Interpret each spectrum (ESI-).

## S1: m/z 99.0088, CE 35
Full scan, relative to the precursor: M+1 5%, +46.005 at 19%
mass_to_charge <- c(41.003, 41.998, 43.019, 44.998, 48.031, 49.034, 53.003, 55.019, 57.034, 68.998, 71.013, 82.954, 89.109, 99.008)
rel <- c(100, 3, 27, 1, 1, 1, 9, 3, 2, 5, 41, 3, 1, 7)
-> Composition C4H3O3-; not identified further. Estimated probability 1.00. Retention time: 3.6 min.
Peak formulas, by exact mass: 99.008: C4H3O3- precursor; 71.013: C3H3O2- (loss of CO); 68.998: C3HO2- (loss of CH2O); 53.003: C3HO- (loss of CH2O2); 43.019: C2H3O- (loss of C2O2); 41.003: C2HO- (loss of C2H2O2)

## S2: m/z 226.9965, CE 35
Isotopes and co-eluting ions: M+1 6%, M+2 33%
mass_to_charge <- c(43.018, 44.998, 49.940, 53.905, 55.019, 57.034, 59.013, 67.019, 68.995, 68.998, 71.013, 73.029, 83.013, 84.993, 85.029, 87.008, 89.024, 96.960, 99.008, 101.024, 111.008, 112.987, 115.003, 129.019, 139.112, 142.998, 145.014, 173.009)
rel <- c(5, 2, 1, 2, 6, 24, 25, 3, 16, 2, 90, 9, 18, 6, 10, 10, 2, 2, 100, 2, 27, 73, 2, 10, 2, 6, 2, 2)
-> Ion C6H8ClO7-, likely [M+Cl]- of C6H8O7; structure open. Another ion of the same compound would help confirm this. Estimated probability 0.90. Retention time: 3.6 min.
Peak formulas, by exact mass: 142.998: C5H3O5- (loss of CH5ClO2); 129.019: C5H5O4- (loss of CH3ClO3); 112.987: C4HO4-; 111.008: C5H3O3-; 99.008: C4H3O3-; 87.008: C3H3O3-; 85.029: C4H5O2-; 84.993: C3HO3-; 83.013: C4H3O2-; 73.029: C3H5O2-; 71.013: C3H3O2-; 59.013: C2H3O2-; 57.034: C3H5O-; 55.019: C3H3O-; 43.018: C2H3O-

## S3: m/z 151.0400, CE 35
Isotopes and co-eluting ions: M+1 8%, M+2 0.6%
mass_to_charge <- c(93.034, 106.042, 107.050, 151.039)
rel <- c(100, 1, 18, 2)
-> Ion C8H7O3-, likely [M-H]- of C8H8O3; structure open. Estimated probability 0.97. Retention time: 3.7 min.
Ranked candidates for C8H8O3 [M-H]-: Phenoxyacetic acid, O=C(O)COc1ccccc1 (0.11); none of these (0.89)
Peak formulas, by exact mass: 151.039: C8H7O3- precursor; 107.050: C7H7O- (loss of CO2); 93.034: C6H5O- (loss of C2H2O2)

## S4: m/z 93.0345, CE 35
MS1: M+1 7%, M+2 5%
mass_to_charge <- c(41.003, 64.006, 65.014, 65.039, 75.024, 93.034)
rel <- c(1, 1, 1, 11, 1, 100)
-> Composition C6H5O-; not identified further. Possibly formed in the source. Estimated probability 1.00. Retention time: 3.7 min.
Peak formulas, by exact mass: 93.034: C6H5O- precursor; 65.039: C5H5- (loss of CO); 41.003: C2HO- (loss of C4H4)

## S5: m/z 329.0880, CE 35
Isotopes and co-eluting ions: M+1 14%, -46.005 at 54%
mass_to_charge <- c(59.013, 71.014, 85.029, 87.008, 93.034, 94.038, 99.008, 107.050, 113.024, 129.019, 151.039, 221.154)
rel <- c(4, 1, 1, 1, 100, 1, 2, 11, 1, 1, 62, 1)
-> Tentative composition C14H17O9-. Estimated probability 0.88. Retention time: 3.7 min.
Peak formulas, by exact mass: 151.039: C8H7O3-; 107.050: C7H7O-; 93.034: C6H5O-

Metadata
Species: Homo sapiens
Mass spectrometer: Thermo Orbitrap Fusion Lumos Tribrid
Preparation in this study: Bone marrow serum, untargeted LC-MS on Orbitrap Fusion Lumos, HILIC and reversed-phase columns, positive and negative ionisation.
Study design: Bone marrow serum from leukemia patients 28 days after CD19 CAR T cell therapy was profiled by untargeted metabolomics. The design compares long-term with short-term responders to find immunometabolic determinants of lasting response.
Method: HILIC negative
Time: day 28 after CAR T infusion
Treatment: CD19 CAR T cell therapy
Material: bone marrow serum
Clinical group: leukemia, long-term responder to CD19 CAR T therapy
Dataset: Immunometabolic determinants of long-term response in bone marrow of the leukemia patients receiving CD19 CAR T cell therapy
